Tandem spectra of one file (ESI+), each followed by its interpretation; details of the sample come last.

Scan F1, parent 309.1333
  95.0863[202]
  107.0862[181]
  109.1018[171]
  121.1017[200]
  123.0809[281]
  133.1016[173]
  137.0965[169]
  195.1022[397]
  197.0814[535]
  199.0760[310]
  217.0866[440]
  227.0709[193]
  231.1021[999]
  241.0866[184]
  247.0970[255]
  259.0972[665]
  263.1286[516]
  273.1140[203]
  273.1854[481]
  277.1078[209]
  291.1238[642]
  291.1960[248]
Likely formula C16H20O6 ([M+H]+, ion C16H21O6+). Estimated probability 0.82. Retention time: 13.5 min.
Ranked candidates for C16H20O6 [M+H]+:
- COC1=C(OC)C(=O)C(CC=C(C)CCC(=O)O)=C(C)C1=O 10%
- COC1=C(OC)C(=O)C(CCC2(C)CCC(=O)O2)=C(C)C1=O 7%
- COCC12C(=O)C(OC)=CC(=O)C1CC=C(C)C2CC(=O)O 5%
- not listed 78%
Peak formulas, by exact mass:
- 95.0863 = C7H11+
- 107.0862 = C8H11+
- 109.1018 = C8H13+
- 121.1017 = C9H13+
- 123.0809 = C8H11O+
- 133.1016 = C10H13+
- 137.0965 = C9H13O+
- 195.1022 = C11H15O3+
- 197.0814 = C10H13O4+
- 199.0760 = C13H11O2+
- 217.0866 = C13H13O3+ (loss of C3H8O3)
- 227.0709 = C14H11O3+ (loss of C2H10O3)
- 231.1021 = C14H15O3+ (loss of C2H6O3)
- 241.0866 = C15H13O3+ (loss of CH8O3)
- 247.0970 = C14H15O4+ (loss of C2H6O2)
- 259.0972 = C15H15O4+ (loss of CH6O2)
- 263.1286 = C15H19O4+ (loss of CH2O2)
- 273.1140 = C16H17O4+ (loss of 2 H2O)
- 277.1078 = C15H17O5+ (loss of CH4O)
- 291.1238 = C16H19O5+ (loss of H2O)

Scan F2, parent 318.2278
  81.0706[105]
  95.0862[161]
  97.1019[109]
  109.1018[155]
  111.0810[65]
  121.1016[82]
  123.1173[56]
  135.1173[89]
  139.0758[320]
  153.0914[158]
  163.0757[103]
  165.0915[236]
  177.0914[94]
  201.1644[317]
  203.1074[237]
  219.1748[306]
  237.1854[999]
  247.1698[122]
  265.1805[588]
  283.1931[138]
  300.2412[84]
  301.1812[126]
Likely formula C16H28O5 ([M+NH4]+, ion C16H32NO5+). Estimated probability 0.99. Retention time: 13.3 min.
Peak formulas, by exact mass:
- 81.0706 = C6H9+
- 95.0862 = C7H11+
- 97.1019 = C7H13+
- 109.1018 = C8H13+
- 111.0810 = C7H11O+
- 121.1016 = C9H13+
- 123.1173 = C9H15+
- 135.1173 = C10H15+
- 139.0758 = C8H11O2+
- 153.0914 = C9H13O2+
- 163.0757 = C10H11O2+
- 165.0915 = C10H13O2+
- 201.1644 = C15H21+
- 219.1748 = C15H23O+ (loss of CH9NO4)
- 237.1854 = C15H25O2+ (loss of CH7NO3)
- 247.1698 = C16H23O2+ (loss of H9NO3)
- 265.1805 = C16H25O3+ (loss of 2 H2O + NH3)
- 283.1931 = C16H27O4+ (loss of H2O + NH3)

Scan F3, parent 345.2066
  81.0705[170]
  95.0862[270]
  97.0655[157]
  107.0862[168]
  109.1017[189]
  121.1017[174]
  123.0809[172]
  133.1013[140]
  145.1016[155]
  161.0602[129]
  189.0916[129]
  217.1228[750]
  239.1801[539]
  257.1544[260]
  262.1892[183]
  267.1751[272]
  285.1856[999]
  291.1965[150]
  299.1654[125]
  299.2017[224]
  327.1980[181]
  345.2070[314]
The ion is C21H29O4+. Estimated probability 1.00. Retention time: 13.4 min.
Peak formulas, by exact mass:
- 81.0705 = C6H9+
- 95.0862 = C7H11+
- 97.0655 = C6H9O+
- 107.0862 = C8H11+
- 109.1017 = C8H13+
- 121.1017 = C9H13+
- 123.0809 = C8H11O+
- 133.1013 = C10H13+
- 145.1016 = C11H13+
- 161.0602 = C10H9O2+
- 189.0916 = C12H13O2+
- 217.1228 = C14H17O2+
- 239.1801 = C18H23+
- 257.1544 = C17H21O2+ (loss of C4H8O2)
- 267.1751 = C19H23O+ (loss of C2H6O3)
- 285.1856 = C19H25O2+ (loss of C2H4O2)
- 291.1965 = C18H27O3+ (loss of C3H2O)
- 299.1654 = C19H23O3+ (loss of C2H6O)
- 299.2017 = C20H27O2+ (loss of CH2O2)
- 327.1980 = C21H27O3+ (loss of H2O)
- 345.2070 = C21H29O4+ precursor

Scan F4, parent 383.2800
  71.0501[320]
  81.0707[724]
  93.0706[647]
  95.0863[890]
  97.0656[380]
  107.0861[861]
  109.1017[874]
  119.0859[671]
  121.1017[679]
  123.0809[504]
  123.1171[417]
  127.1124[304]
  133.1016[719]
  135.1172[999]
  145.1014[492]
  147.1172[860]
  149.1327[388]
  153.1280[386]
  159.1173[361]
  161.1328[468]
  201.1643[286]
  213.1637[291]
Likely formula C22H38O5 ([M+H]+, ion C22H39O5+). Likely class: Prenol lipids. Estimated probability 0.93. Retention time: 13.5 min.
Peak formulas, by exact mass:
- 71.0501 = C4H7O+
- 81.0707 = C6H9+
- 93.0706 = C7H9+
- 95.0863 = C7H11+
- 97.0656 = C6H9O+
- 107.0861 = C8H11+
- 109.1017 = C8H13+
- 119.0859 = C9H11+
- 121.1017 = C9H13+
- 123.0809 = C8H11O+
- 123.1171 = C9H15+
- 127.1124 = C8H15O+
- 133.1016 = C10H13+
- 135.1172 = C10H15+
- 145.1014 = C11H13+
- 147.1172 = C11H15+
- 149.1327 = C11H17+
- 153.1280 = C10H17O+
- 159.1173 = C12H15+
- 161.1328 = C12H17+
- 201.1643 = C15H21+

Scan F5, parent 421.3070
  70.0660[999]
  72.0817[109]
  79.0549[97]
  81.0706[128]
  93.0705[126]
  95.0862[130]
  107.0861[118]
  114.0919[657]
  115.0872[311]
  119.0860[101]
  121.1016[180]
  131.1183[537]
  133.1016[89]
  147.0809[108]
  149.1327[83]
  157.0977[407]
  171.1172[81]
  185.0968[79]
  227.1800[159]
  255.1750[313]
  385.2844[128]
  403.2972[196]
Formula only (level 4): C24H40N2O4, [M+H]+. Retention time: 13.2 min.
Peak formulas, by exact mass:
- 70.0660 = C4H8N+
- 72.0817 = C4H10N+
- 79.0549 = C6H7+
- 81.0706 = C6H9+
- 93.0705 = C7H9+
- 95.0862 = C7H11+
- 107.0861 = C8H11+
- 114.0919 = C6H12NO+
- 115.0872 = C5H11N2O+
- 119.0860 = C9H11+
- 121.1016 = C9H13+
- 131.1183 = C6H15N2O+
- 133.1016 = C10H13+
- 147.0809 = C10H11O+
- 149.1327 = C11H17+
- 157.0977 = C7H13N2O2+
- 171.1172 = C13H15+
- 185.0968 = C13H13O+
- 227.1800 = C17H23+
- 385.2844 = C24H37N2O2+ (loss of 2 H2O)
- 403.2972 = C24H39N2O3+ (loss of H2O)

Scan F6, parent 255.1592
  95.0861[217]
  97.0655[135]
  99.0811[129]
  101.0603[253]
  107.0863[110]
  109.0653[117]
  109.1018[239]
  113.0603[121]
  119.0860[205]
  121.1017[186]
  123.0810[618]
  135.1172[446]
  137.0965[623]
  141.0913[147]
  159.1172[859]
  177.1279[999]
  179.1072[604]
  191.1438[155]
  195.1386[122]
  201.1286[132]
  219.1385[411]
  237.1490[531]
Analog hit: 7-methylidene-10-oxo-4-propan-2-ylundec-5-enoic acid | C=C(C=CC(CCC(=O)O)C(C)C)CCC(C)=O | [M+H]+ | delta +1.9793 | +O -CH2. Ion C14H23O4+, neutral C14H22O4. Treat the relationship as a lead only. Retention time: 13.2 min.
Peak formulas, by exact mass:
- 95.0861 = C7H11+
- 97.0655 = C6H9O+
- 101.0603 = C5H9O2+
- 107.0863 = C8H11+
- 109.0653 = C7H9O+
- 109.1018 = C8H13+
- 113.0603 = C6H9O2+
- 119.0860 = C9H11+
- 121.1017 = C9H13+
- 123.0810 = C8H11O+
- 135.1172 = C10H15+
- 137.0965 = C9H13O+
- 141.0913 = C8H13O2+
- 159.1172 = C12H15+ (loss of C2H8O4)
- 177.1279 = C12H17O+ (loss of C2H6O3)
- 179.1072 = C11H15O2+ (loss of C3H8O2)
- 191.1438 = C13H19O+ (loss of CH2O2 + H2O)
- 195.1386 = C12H19O2+ (loss of C2H4O2)
- 201.1286 = C14H17O+ (loss of 3 H2O)
- 219.1385 = C14H19O2+ (loss of 2 H2O)
- 237.1490 = C14H21O3+ (loss of H2O)

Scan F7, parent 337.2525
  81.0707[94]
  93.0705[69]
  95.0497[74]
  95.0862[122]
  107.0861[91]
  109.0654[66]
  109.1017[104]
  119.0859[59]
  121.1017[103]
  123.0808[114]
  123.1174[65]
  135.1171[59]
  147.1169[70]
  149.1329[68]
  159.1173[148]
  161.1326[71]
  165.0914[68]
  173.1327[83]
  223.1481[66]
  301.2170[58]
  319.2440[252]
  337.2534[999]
Best ion formula, uncertain: C24H33O+. Estimated probability 0.53. Retention time: 13.5 min.
Peak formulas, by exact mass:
- 81.0707 = C6H9+
- 93.0705 = C7H9+
- 95.0497 = C6H7O+
- 95.0862 = C7H11+
- 107.0861 = C8H11+
- 109.0654 = C7H9O+
- 109.1017 = C8H13+
- 119.0859 = C9H11+
- 121.1017 = C9H13+
- 123.0808 = C8H11O+
- 123.1174 = C9H15+
- 135.1171 = C10H15+
- 147.1169 = C11H15+
- 149.1329 = C11H17+
- 159.1173 = C12H15+
- 161.1326 = C12H17+
- 173.1327 = C13H17+
- 223.1481 = C17H19+
- 319.2440 = C24H31+ (loss of H2O)
- 337.2534 = C24H33O+ precursor

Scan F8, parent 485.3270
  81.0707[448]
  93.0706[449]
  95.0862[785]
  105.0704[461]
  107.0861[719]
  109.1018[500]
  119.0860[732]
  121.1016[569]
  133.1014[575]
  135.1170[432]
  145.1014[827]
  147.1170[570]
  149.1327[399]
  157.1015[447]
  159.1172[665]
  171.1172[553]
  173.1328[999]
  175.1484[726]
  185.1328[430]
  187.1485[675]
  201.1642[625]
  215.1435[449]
The ion is C30H45O5+. Estimated probability 1.00. Retention time: 13.3 min.
Peak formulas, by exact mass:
- 81.0707 = C6H9+
- 93.0706 = C7H9+
- 95.0862 = C7H11+
- 105.0704 = C8H9+
- 107.0861 = C8H11+
- 109.1018 = C8H13+
- 119.0860 = C9H11+
- 121.1016 = C9H13+
- 133.1014 = C10H13+
- 135.1170 = C10H15+
- 145.1014 = C11H13+
- 147.1170 = C11H15+
- 149.1327 = C11H17+
- 157.1015 = C12H13+
- 159.1172 = C12H15+
- 171.1172 = C13H15+
- 173.1328 = C13H17+
- 175.1484 = C13H19+
- 185.1328 = C14H17+
- 187.1485 = C14H19+
- 201.1642 = C15H21+
- 215.1435 = C15H19O+

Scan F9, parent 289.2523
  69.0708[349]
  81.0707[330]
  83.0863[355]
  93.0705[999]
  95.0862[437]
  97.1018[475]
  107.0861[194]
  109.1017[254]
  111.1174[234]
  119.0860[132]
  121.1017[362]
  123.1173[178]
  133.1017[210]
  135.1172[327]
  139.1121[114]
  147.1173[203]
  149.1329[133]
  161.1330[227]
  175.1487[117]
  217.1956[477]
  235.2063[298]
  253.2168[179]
The ion is C20H33O+. Estimated probability 0.99. Retention time: 13.2 min.
Peak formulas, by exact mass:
- 69.0708 = C5H9+
- 81.0707 = C6H9+
- 83.0863 = C6H11+
- 93.0705 = C7H9+
- 95.0862 = C7H11+
- 97.1018 = C7H13+
- 107.0861 = C8H11+
- 109.1017 = C8H13+
- 111.1174 = C8H15+
- 119.0860 = C9H11+
- 121.1017 = C9H13+
- 123.1173 = C9H15+
- 133.1017 = C10H13+
- 135.1172 = C10H15+
- 139.1121 = C9H15O+
- 147.1173 = C11H15+
- 149.1329 = C11H17+
- 161.1330 = C12H17+
- 175.1487 = C13H19+
- 217.1956 = C16H25+ (loss of C4H8O)
- 235.2063 = C16H27O+ (loss of C4H6)

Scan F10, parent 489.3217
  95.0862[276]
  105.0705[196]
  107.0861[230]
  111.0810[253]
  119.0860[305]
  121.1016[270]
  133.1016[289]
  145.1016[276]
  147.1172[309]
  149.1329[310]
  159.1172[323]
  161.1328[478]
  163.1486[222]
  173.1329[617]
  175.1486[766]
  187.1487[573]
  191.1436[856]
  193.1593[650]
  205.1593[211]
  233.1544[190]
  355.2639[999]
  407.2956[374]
Best ion formula, uncertain: C29H45O6+. Estimated probability 0.81. Retention time: 13.3 min.
Ranked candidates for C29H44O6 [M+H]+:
- CC1(C)CCC2(C(=O)O)CCC3=C(CCC4C3(C)CCC3C4(C)CC(O)C(O)C3(C)C(=O)O)C2C1 11%
- not listed 89%
Peak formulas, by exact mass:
- 95.0862 = C7H11+
- 105.0705 = C8H9+
- 107.0861 = C8H11+
- 111.0810 = C7H11O+
- 119.0860 = C9H11+
- 121.1016 = C9H13+
- 133.1016 = C10H13+
- 145.1016 = C11H13+
- 147.1172 = C11H15+
- 149.1329 = C11H17+
- 159.1172 = C12H15+
- 161.1328 = C12H17+
- 163.1486 = C12H19+
- 173.1329 = C13H17+
- 175.1486 = C13H19+
- 187.1487 = C14H19+
- 191.1436 = C13H19O+
- 193.1593 = C13H21O+
- 205.1593 = C14H21O+
- 233.1544 = C15H21O2+
- 355.2639 = C24H35O2+
- 407.2956 = C28H39O2+ (loss of CH6O4)

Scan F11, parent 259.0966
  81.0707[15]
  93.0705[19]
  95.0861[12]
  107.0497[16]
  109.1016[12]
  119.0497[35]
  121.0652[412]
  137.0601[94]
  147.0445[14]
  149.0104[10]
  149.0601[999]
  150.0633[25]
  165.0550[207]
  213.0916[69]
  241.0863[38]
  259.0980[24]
C15H14O4, seen as [M+H]+; assigned to O-Desmethylangolensin, CC(C(=O)c1ccc(O)cc1O)c1ccc(O)cc1. Likely class: Stilbenes. Estimated probability 0.97. Retention time: 13.3 min.
Ranked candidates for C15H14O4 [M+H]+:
- O-Desmethylangolensin, CC(C(=O)c1ccc(O)cc1O)c1ccc(O)cc1 97%
- not listed 3%
Peak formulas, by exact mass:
- 121.0652 = C8H9O+ from *C(C)c1ccc(O)cc1
- 137.0601 = C8H9O2+
- 149.0601 = C9H9O2+ from *C(=O)C(C)c1ccc(O)cc1
- 165.0550 = C9H9O3+ from *C(C)C(=O)c1ccc(O)cc1O
- 213.0916 = C14H13O2+ (loss of CH2O2)
- 259.0980 = C15H15O4+ precursor

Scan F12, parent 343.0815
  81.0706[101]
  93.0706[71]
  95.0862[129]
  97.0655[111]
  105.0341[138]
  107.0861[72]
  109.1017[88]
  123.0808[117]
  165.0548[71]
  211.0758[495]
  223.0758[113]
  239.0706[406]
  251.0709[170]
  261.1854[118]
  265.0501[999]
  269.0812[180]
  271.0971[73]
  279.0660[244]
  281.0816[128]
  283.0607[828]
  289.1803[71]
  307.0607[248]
The ion is C18H15O7+. Estimated probability 1.00. Retention time: 13.3 min.
Peak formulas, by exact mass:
- 81.0706 = C6H9+
- 93.0706 = C7H9+
- 97.0655 = C6H9O+
- 105.0341 = C7H5O+
- 165.0548 = C9H9O3+
- 211.0758 = C14H11O2+
- 223.0758 = C15H11O2+
- 239.0706 = C15H11O3+
- 251.0709 = C16H11O3+ (loss of C2H4O4)
- 265.0501 = C16H9O4+ (loss of C2H6O3)
- 269.0812 = C16H13O4+ (loss of C2H2O3)
- 271.0971 = C16H15O4+ (loss of C2O3)
- 279.0660 = C17H11O4+ (loss of CH2O2 + H2O)
- 281.0816 = C17H13O4+ (loss of CH2O3)
- 283.0607 = C16H11O5+ (loss of C2H4O2)
- 307.0607 = C18H11O5+ (loss of 2 H2O)

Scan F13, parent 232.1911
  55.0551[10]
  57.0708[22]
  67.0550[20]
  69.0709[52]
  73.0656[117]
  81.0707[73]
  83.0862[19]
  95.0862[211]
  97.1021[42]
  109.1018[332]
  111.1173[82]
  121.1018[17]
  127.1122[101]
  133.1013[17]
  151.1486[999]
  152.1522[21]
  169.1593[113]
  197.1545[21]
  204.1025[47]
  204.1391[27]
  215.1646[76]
The ion is C12H26NO3+. Estimated probability 1.00. Retention time: 13.6 min.
Peak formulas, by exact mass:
- 69.0709 = C5H9+
- 73.0656 = C4H9O+
- 81.0707 = C6H9+
- 95.0862 = C7H11+
- 97.1021 = C7H13+
- 109.1018 = C8H13+
- 111.1173 = C8H15+
- 127.1122 = C8H15O+
- 151.1486 = C11H19+ (loss of CH7NO3)
- 169.1593 = C11H21O+ (loss of CH5NO2)
- 215.1646 = C12H23O3+ (loss of NH3)

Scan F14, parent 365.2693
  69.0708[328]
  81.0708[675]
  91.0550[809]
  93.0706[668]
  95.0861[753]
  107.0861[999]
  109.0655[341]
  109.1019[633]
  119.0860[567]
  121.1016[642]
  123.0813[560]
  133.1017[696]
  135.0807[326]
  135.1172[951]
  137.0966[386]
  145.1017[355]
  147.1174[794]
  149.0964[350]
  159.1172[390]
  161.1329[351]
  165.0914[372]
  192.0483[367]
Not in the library, but it fragments like 5-(1,2,4a,5-tetramethyl-7-oxo-3,4,8,8a-tetrahydro-2H-naphthalen-1-yl)-3-methylpentanoic acid (CC1=CC(=O)CC2C1(C)CCC(C)C2(C)CCC(C)CC(=O)O) offset by +44.0262 = +C2H4O. Ion C22H37O4+, neutral C22H36O4. The link is tentative. Retention time: 13.6 min.
Peak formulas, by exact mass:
- 69.0708 = C5H9+
- 81.0708 = C6H9+
- 91.0550 = C7H7+
- 93.0706 = C7H9+
- 95.0861 = C7H11+
- 107.0861 = C8H11+
- 109.0655 = C7H9O+
- 109.1019 = C8H13+
- 119.0860 = C9H11+
- 121.1016 = C9H13+
- 123.0813 = C8H11O+
- 133.1017 = C10H13+
- 135.0807 = C9H11O+
- 135.1172 = C10H15+
- 137.0966 = C9H13O+
- 145.1017 = C11H13+
- 147.1174 = C11H15+
- 149.0964 = C10H13O+
- 159.1172 = C12H15+
- 161.1329 = C12H17+
- 165.0914 = C10H13O2+

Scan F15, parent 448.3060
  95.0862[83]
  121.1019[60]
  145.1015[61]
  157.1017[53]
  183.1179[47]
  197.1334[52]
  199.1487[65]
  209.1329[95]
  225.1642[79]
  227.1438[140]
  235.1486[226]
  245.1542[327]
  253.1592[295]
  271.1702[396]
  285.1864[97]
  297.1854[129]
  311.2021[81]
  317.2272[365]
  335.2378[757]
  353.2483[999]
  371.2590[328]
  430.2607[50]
Best ion formula, uncertain: C26H42NO5+. Likely class: Steroids and steroid derivatives. Estimated probability 0.79. Retention time: 13.3 min.
Peak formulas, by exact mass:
- 95.0862 = C7H11+
- 121.1019 = C9H13+
- 145.1015 = C11H13+
- 157.1017 = C12H13+
- 183.1179 = C14H15+
- 197.1334 = C15H17+
- 199.1487 = C15H19+
- 209.1329 = C16H17+
- 225.1642 = C17H21+
- 227.1438 = C16H19O+
- 235.1486 = C18H19+
- 245.1542 = C16H21O2+
- 271.1702 = C18H23O2+
- 285.1864 = C19H25O2+
- 317.2272 = C24H29+
- 335.2378 = C24H31O+
- 353.2483 = C24H33O2+ (loss of C2H9NO3)
- 371.2590 = C24H35O3+ (loss of C2H7NO2)

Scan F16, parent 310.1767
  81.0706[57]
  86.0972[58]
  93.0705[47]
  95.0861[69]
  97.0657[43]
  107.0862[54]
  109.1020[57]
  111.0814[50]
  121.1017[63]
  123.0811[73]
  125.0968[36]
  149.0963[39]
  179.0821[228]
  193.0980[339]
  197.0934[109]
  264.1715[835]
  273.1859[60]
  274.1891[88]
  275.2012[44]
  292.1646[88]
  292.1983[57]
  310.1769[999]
Likely formula C15H23N3O4 ([M+H]+, ion C15H24N3O4+). Likely class: Carboxylic acids and derivatives. Estimated probability 0.95. Retention time: 13.4 min.
Peak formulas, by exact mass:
- 81.0706 = C6H9+
- 86.0972 = C5H12N+
- 93.0705 = C7H9+
- 95.0861 = C7H11+
- 97.0657 = C6H9O+
- 107.0862 = C8H11+
- 109.1020 = C8H13+
- 111.0814 = C7H11O+
- 121.1017 = C9H13+
- 123.0811 = C8H11O+
- 125.0968 = C8H13O+
- 149.0963 = C10H13O+
- 179.0821 = C9H11N2O2+
- 193.0980 = C10H13N2O2+
- 197.0934 = C9H13N2O3+
- 264.1715 = C14H22N3O2+ (loss of CH2O2)
- 310.1769 = C15H24N3O4+ precursor

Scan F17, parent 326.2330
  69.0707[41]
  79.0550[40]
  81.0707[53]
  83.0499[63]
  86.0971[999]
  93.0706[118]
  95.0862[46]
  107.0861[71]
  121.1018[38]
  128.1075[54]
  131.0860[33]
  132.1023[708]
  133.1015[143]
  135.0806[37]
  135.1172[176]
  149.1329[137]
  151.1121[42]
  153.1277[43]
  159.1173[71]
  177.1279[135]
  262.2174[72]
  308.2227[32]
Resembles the [M+H]+ spectrum of JA-L-Ile (CCC=CCC1C(=O)CCC1CC(=O)NC(C(=O)O)C(C)CC, m/z 324.2169); the precursor differs by +H2. That gives C18H31NO4 ([M+H]+). Treat the relationship as a lead only. Retention time: 13.2 min.
Peak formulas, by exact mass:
- 69.0707 = C5H9+
- 79.0550 = C6H7+
- 81.0707 = C6H9+
- 83.0499 = C5H7O+
- 86.0971 = C5H12N+
- 93.0706 = C7H9+
- 95.0862 = C7H11+
- 107.0861 = C8H11+
- 121.1018 = C9H13+
- 128.1075 = C7H14NO+
- 131.0860 = C10H11+
- 132.1023 = C6H14NO2+
- 133.1015 = C10H13+
- 135.1172 = C10H15+
- 149.1329 = C11H17+
- 151.1121 = C10H15O+
- 153.1277 = C10H17O+
- 177.1279 = C12H17O+
- 262.2174 = C17H28NO+ (loss of CH2O2 + H2O)
- 308.2227 = C18H30NO3+ (loss of H2O)

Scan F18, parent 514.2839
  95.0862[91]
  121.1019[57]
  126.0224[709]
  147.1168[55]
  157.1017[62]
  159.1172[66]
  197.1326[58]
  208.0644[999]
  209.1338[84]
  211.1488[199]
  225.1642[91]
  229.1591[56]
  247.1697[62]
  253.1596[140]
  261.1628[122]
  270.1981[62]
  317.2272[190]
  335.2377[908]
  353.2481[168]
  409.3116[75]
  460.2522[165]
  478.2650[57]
The ion is C26H44NO7S+. Likely class: Steroids and steroid derivatives. Estimated probability 1.00. Retention time: 13.6 min.
Peak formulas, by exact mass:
- 95.0862 = C7H11+
- 121.1019 = C9H13+
- 126.0224 = C2H8NO3S+
- 147.1168 = C11H15+
- 157.1017 = C12H13+
- 159.1172 = C12H15+
- 197.1326 = C15H17+
- 208.0644 = C7H14NO4S+
- 209.1338 = C16H17+
- 211.1488 = C16H19+
- 225.1642 = C17H21+
- 229.1591 = C16H21O+
- 247.1697 = C16H23O2+
- 253.1596 = C18H21O+
- 317.2272 = C24H29+
- 335.2377 = C24H31O+
- 353.2481 = C24H33O2+
- 460.2522 = C26H38NO4S+ (loss of 3 H2O)
- 478.2650 = C26H40NO5S+ (loss of 2 H2O)

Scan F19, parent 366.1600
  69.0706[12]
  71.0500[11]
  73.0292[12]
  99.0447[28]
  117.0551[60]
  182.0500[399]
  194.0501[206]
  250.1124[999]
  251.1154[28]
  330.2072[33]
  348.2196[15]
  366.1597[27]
Likely formula C16H23N5O3S ([M+H]+, ion C16H24N5O3S+). Likely class: Purine nucleosides. Estimated probability 0.95. Retention time: 13.1 min.
Ranked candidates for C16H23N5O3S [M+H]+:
- CSc1nc(NCC=C(C)C)c2ncn(C3CC(O)C(CO)O3)c2n1 (in silico) 19%
- not listed 81%
Peak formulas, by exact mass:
- 117.0551 = C5H9O3+
- 182.0500 = C6H8N5S+
- 194.0501 = C7H8N5S+
- 250.1124 = C11H16N5S+
- 366.1597 = C16H24N5O3S+ precursor

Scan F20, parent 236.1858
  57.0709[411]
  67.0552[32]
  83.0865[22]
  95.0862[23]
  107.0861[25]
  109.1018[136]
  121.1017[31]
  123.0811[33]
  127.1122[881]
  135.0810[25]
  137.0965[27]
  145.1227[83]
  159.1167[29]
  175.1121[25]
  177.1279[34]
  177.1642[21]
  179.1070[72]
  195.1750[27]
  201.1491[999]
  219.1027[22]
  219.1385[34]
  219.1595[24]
The ion is C11H26NO4+. Estimated probability 1.00. Retention time: 13.4 min.
Peak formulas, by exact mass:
- 57.0709 = C4H9+
- 109.1018 = C8H13+
- 127.1122 = C8H15O+
- 145.1227 = C8H17O2+ (loss of C3H9NO2)
- 201.1491 = C11H21O3+ (loss of H2O + NH3)

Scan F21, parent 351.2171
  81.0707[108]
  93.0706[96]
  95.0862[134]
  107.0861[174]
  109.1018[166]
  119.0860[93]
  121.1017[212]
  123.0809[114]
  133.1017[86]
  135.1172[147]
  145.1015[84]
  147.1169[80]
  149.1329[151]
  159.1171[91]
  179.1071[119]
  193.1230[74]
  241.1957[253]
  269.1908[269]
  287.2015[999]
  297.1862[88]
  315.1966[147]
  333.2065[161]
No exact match. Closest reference: pinusolidic acid, C=C1CCC2C(C)(C(=O)O)CCCC2(C)C1CCC1=CCOC1=O ([M+H]+ 333.2060), shifted by +18.0106 (+H2O). That gives C20H31O5+. The formula is firmer than the structure. Retention time: 13.6 min.
Peak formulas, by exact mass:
- 81.0707 = C6H9+
- 93.0706 = C7H9+
- 95.0862 = C7H11+
- 107.0861 = C8H11+
- 109.1018 = C8H13+
- 119.0860 = C9H11+
- 121.1017 = C9H13+
- 123.0809 = C8H11O+
- 133.1017 = C10H13+
- 135.1172 = C10H15+
- 145.1015 = C11H13+
- 147.1169 = C11H15+
- 149.1329 = C11H17+
- 159.1171 = C12H15+
- 179.1071 = C11H15O2+
- 269.1908 = C19H25O+ (loss of CH6O4)
- 287.2015 = C19H27O2+ (loss of CH2O2 + H2O)
- 297.1862 = C20H25O2+ (loss of 3 H2O)
- 315.1966 = C20H27O3+ (loss of 2 H2O)
- 333.2065 = C20H29O4+ (loss of H2O)

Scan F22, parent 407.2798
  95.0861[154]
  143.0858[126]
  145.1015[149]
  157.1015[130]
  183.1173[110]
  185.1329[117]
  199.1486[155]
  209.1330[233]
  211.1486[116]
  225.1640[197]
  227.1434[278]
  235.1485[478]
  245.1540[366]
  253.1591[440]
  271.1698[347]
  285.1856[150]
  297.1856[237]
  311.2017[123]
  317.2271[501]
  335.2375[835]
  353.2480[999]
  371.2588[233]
The ion is C24H39O5+. Likely class: Steroids and steroid derivatives. Estimated probability 1.00. Retention time: 13.2 min.
Peak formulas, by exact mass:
- 95.0861 = C7H11+
- 143.0858 = C11H11+
- 145.1015 = C11H13+
- 157.1015 = C12H13+
- 183.1173 = C14H15+
- 185.1329 = C14H17+
- 199.1486 = C15H19+
- 209.1330 = C16H17+
- 211.1486 = C16H19+
- 245.1540 = C16H21O2+
- 311.2017 = C21H27O2+ (loss of C3H12O3)
- 317.2271 = C24H29+ (loss of H10O5)
- 335.2375 = C24H31O+ (loss of H8O4)
- 353.2480 = C24H33O2+ (loss of 3 H2O)
- 371.2588 = C24H35O3+ (loss of 2 H2O)

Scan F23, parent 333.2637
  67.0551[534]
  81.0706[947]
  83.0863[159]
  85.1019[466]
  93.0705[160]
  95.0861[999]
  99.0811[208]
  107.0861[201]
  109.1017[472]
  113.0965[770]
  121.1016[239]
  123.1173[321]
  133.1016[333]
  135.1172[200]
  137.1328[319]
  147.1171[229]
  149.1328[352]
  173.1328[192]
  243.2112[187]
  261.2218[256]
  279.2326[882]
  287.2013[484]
Likely formula C18H36O5 ([M+H]+, ion C18H37O5+). Likely class: Fatty Acyls. Estimated probability 0.97. Retention time: 13.3 min.
Ranked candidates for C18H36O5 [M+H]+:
- CCCCCC(O)C(O)CC(O)CCCCCCCCC(=O)O (in silico) 5%
- 9,10,13-trihydroxystearic acid, CCCCCC(O)CCC(O)C(O)CCCCCCCC(=O)O 4%
- 9,12,13-trihydroxyoctadecanoic acid, CCCCCC(O)C(O)CCC(O)CCCCCCCC(=O)O (in silico) 3%
- not listed 88%
Peak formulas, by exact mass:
- 67.0551 = C5H7+
- 81.0706 = C6H9+
- 83.0863 = C6H11+
- 85.1019 = C6H13+
- 93.0705 = C7H9+
- 95.0861 = C7H11+
- 99.0811 = C6H11O+
- 107.0861 = C8H11+
- 109.1017 = C8H13+
- 113.0965 = C7H13O+
- 121.1016 = C9H13+
- 123.1173 = C9H15+
- 133.1016 = C10H13+
- 135.1172 = C10H15+
- 137.1328 = C10H17+
- 147.1171 = C11H15+
- 149.1328 = C11H17+
- 173.1328 = C13H17+
- 243.2112 = C18H27+ (loss of H10O5)
- 261.2218 = C18H29O+ (loss of H8O4)
- 279.2326 = C18H31O2+ (loss of 3 H2O)

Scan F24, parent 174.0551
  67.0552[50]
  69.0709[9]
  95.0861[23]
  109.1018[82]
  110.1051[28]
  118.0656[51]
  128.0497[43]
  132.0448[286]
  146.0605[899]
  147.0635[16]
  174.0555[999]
The ion is C10H8NO2+. Likely class: Indoles and derivatives. Estimated probability 1.00. Retention time: 13.6 min.
Ranked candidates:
- (2-oxo-2,3-dihydro-1H-indol-3-yl)acetic acid, O=C(O)CC1C(O)=Nc2ccccc21 as [M+H-H2O]+ 32%
- 1,8b-dihydrofuro[2,3-b]indol-2-one, O=C1CC2C(=Nc3ccccc32)O1 as [M+H]+ 4%
- not listed 64%
Peak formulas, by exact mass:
- 118.0656 = C8H8N+ (loss of C2O2)
- 128.0497 = C9H6N+ (loss of CH2O2)
- 132.0448 = C8H6NO+ (loss of C2H2O)
- 146.0605 = C9H8NO+ (loss of CO)
- 174.0555 = C10H8NO2+ precursor

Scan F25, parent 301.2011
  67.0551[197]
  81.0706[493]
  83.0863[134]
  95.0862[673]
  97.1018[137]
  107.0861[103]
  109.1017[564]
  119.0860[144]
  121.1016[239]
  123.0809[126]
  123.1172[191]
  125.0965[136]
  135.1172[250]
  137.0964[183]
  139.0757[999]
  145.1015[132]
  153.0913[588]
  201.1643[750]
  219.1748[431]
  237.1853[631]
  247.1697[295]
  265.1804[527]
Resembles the [M+H]+ spectrum of a known compound (O=C(O)CCCCCCCCCCC(=O)CCCCC(=O)O, m/z 315.2166); the precursor differs by -CH2. That gives C16H28O5 ([M+H]+). The formula is firmer than the structure. Retention time: 13.3 min.
Peak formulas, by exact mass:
- 67.0551 = C5H7+
- 81.0706 = C6H9+
- 83.0863 = C6H11+
- 95.0862 = C7H11+
- 97.1018 = C7H13+
- 107.0861 = C8H11+
- 109.1017 = C8H13+
- 119.0860 = C9H11+
- 121.1016 = C9H13+
- 123.0809 = C8H11O+
- 123.1172 = C9H15+
- 135.1172 = C10H15+
- 137.0964 = C9H13O+
- 145.1015 = C11H13+
- 201.1643 = C15H21+
- 219.1748 = C15H23O+ (loss of CH6O4)
- 237.1853 = C15H25O2+ (loss of CH2O2 + H2O)
- 247.1697 = C16H23O2+ (loss of 3 H2O)
- 265.1804 = C16H25O3+ (loss of 2 H2O)

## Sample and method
Species: Mus musculus
MS platform: Q-Exactive
Study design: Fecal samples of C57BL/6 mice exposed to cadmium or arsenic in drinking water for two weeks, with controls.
Time: 2 weeks exposure
Method: nanoLC Q-Exactive positive DDA
Strain: C57BL/6
Medium: drinking water
Material: feces
Project: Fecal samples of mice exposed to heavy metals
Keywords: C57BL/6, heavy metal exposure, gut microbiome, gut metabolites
